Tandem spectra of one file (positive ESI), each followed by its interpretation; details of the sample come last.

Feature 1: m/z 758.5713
top [70-100%]: m/z 184.073 [C5H15NO4P+]
mid [10-30%]: m/z 758.569 [precursor]
low [0-10%]: m/z 83.059, 86.098, 125.000 [C2H6O4P+], 167.980, 181.157 [C12H21O+], 228.134 [C8H23NO4P+], 299.196 [C13H32O5P+], 341.091, 348.220, 391.277, 473.334, 497.260, 542.487, 551.530, 584.520, 589.562 [C36H78O3P+], 633.523, 672.387, 689.792, 713.990
Assignment: Level 3: PC 34:2 | C42H80NO8P | [M+H]+. RT = 11.8 min

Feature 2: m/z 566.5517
top [70-100%]: m/z 264.268 [C18H34N+]
high [30-70%]: m/z 282.281 [C18H36NO+]
mid [10-30%]: m/z 173.015, 265.274, 266.277, 281.301, 282.035, 299.309, 304.208, 310.311 [C20H40NO+], 311.313, 312.312, 327.337, 548.532
low [0-10%]: m/z 254.286, 283.283, 284.336, 285.304, 309.342, 336.379, 563.544, 564.619
Assignment: Level 3: Cer 18:1;O2/18:0 | C36H71NO3 | [M+H]+. RT = 11.0 min

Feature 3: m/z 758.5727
top [70-100%]: m/z 184.072 [C5H15NO4P+]
high [30-70%]: m/z 758.569 [precursor]
mid [10-30%]: m/z 145.103, 185.076, 208.972, 217.104, 226.955, 298.032, 355.066, 441.235, 484.270, 534.963, 587.465, 601.516 [C39H69O4+], 645.442 [C35H66O8P+], 686.518, 695.353, 697.467, 713.423, 719.458, 755.636, 756.669
Assignment: PC 34:2, C42H80NO8P, [M+H]+; phosphatidylcholine by its class-specific fragments. RT = 12.4 min

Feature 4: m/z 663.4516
top [70-100%]: m/z 495.263 [C30H40O4P+], 551.327 [C34H48O4P+]
high [30-70%]: m/z 439.200 [C26H32O4P+], 496.268, 607.385
mid [10-30%]: m/z 497.269, 552.325, 553.331, 608.390, 663.447 [precursor]
low [0-10%]: m/z 155.101, 363.170, 383.136, 439.255, 440.202, 441.198, 495.360, 551.399, 552.392, 607.290, 660.624, 661.642
Assignment: C42H63O4P, [M+H]+: Tris(2,4-di-tert-butylphenyl)phosphate or an isomer (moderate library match). c1(C(C)(C)C)ccc(OP(=O)(Oc2ccc(C(C)(C)C)cc2C(C)(C)C)Oc2ccc(C(C)(C)C)cc2C(C)(C)C)c(C(C)(C)C)c1. RT = 13.0 min

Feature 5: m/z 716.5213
top [70-100%]: m/z 575.501 [C37H67O4+]
high [30-70%]: m/z 576.505 [C33H71NO4P+]
mid [10-30%]: m/z 121.101 [C9H13+], 183.988, 199.175, 219.216, 256.997, 265.249, 560.261, 644.160
low [0-10%]: m/z 120.089, 123.115 [C9H15+], 125.029, 135.117 [C10H15+], 166.991, 181.130, 226.114, 243.210 [C18H27+], 259.233, 261.002, 264.266 [C18H34N+], 511.033
Assignment: Level 3: PE 34:2 | C39H74NO8P | [M+H]+. RT = 6.4 min

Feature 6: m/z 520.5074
top [70-100%]: m/z 264.269 [C18H34N+]
mid [10-30%]: m/z 82.074, 97.067, 147.008, 149.047, 177.115, 246.149, 252.268 [C17H34N+], 264.150, 264.301, 265.270, 270.311, 282.278 [C18H36NO+], 405.000, 518.566
low [0-10%]: m/z 97.100 [C7H13+], 158.019, 256.265 [C16H34NO+], 265.327, 266.270, 267.277, 517.331
Assignment: Cer 18:1;O2/16:0, C34H67NO3, [M+H-H2O]+; ceramide by its class-specific fragments. RT = 12.5 min

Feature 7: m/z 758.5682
top [70-100%]: m/z 184.071 [C5H15NO4P+]
mid [10-30%]: m/z 98.984 [H4O4P+], 111.118, 222.135, 223.135, 274.210, 286.158 [C21H20N+], 414.986, 415.233, 504.265, 600.545 [C36H75NO3P+], 601.529 [C36H74O4P+], 639.503, 699.596, 713.434, 719.457, 725.632, 755.546, 755.655, 755.792, 756.483
low [0-10%]: m/z 177.989 [C4H5NO5P+]
Assignment: Fragments are those of a phosphatidylcholine. Mass fits PC 34:2, C42H80NO8P, as [M+H]+. RT = 12.8 min

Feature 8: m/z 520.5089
top [70-100%]: m/z 264.269 [C18H34N+]
mid [10-30%]: m/z 87.980, 162.046, 188.068, 212.052, 218.107, 225.031, 227.126, 231.007, 242.275, 252.275, 256.268, 265.265, 265.284, 270.310, 282.277 [C18H36NO+], 282.316 [C19H40N+], 284.293 [C18H38NO+], 320.322, 381.323, 396.940, 518.564
Assignment: ceramide; Cer 18:1;O2/16:0; C34H67NO3; [M+H-H2O]+. RT = 12.5 min

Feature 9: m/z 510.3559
top [70-100%]: m/z 369.336 [C23H45O3+]
high [30-70%]: m/z 370.340
mid [10-30%]: m/z 111.116 [C8H15+], 338.340 [C22H44NO+]
low [0-10%]: m/z 112.959, 120.000, 123.068, 123.112, 130.069, 186.170, 232.066, 293.284 [C20H37O+], 308.329 [C21H42N+], 321.044, 348.822, 369.402, 369.687, 371.341, 404.424, 414.189, 451.332, 453.302
Assignment: lysophosphatidylethanolamine; LPE 20:0; C25H52NO7P; [M+H]+. RT = 8.1 min

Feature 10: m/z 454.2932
top [70-100%]: m/z 313.273 [C19H37O3+]
mid [10-30%]: m/z 109.098, 239.235 [C16H31O+], 282.277 [C18H36NO+], 314.279
low [0-10%]: m/z 86.093, 98.981, 111.041, 123.118, 132.045 [C8H6NO+], 155.008, 160.972, 173.015, 179.047 [C6H12O4P+], 228.050, 239.102 [C9H20O5P+], 257.249, 264.250, 275.952, 283.283, 314.126, 315.277
Assignment: lysophosphatidylethanolamine; LPE 16:0; C21H44NO7P; [M+H]+. RT = 6.7 min

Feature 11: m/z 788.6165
top [70-100%]: m/z 184.073 [C5H15NO4P+]
mid [10-30%]: m/z 95.087, 605.547 [C39H73O4+]
low [0-10%]: m/z 86.097 [C5H12N+], 133.081, 135.035, 185.073, 186.072, 221.144, 260.171, 264.262, 293.229 [C15H33O5+], 493.419, 542.482, 588.558, 592.602 [C39H78NO2+], 606.552, 607.272, 648.601 [C38H83NO4P+], 725.551 [C42H78O7P+ (loss of C2H9NO)], 749.520, 786.595
Assignment: Lipid: PC 36:1 (C44H86NO8P, [M+H]+). RT = 10.6 min

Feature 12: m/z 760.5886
top [70-100%]: m/z 184.073 [C5H15NO4P+]
mid [10-30%]: m/z 185.075, 760.593
low [0-10%]: m/z 95.093, 104.110, 118.965, 125.002, 133.084, 165.071 [C13H9+], 171.013, 172.890, 196.051, 204.076, 277.207, 311.254, 341.300, 458.165, 575.495, 578.504, 579.050, 643.529 [C41H71O5+], 713.364
Assignment: phosphatidylcholine; PC 34:1; C42H82NO8P; [M+H]+. RT = 8.0 min

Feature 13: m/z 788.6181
top [70-100%]: m/z 184.073 [C5H15NO4P+]
mid [10-30%]: m/z 125.001 [C2H6O4P+], 571.888, 605.561, 606.547
low [0-10%]: m/z 100.942, 111.855, 117.089, 132.010, 148.015 [C4H7NO3P+], 336.164, 349.792, 379.179, 459.268, 463.316 [C24H48O6P+], 518.526 [C35H68NO+], 590.486 [C33H69NO5P+], 601.239, 601.931, 653.106, 763.003, 788.607 [precursor]
Assignment: [M+H]+ of PC 36:1, C44H86NO8P (rule-based lipid annotation). RT = 6.8 min

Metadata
Study organism: Homo sapiens
Instrument: maXis
Preparation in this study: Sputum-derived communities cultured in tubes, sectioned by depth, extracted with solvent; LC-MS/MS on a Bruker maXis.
Sample: material: sputum culture section; treatment: untreated
Project: 3D WinCF Tubes
Tags: cystic fibrosis
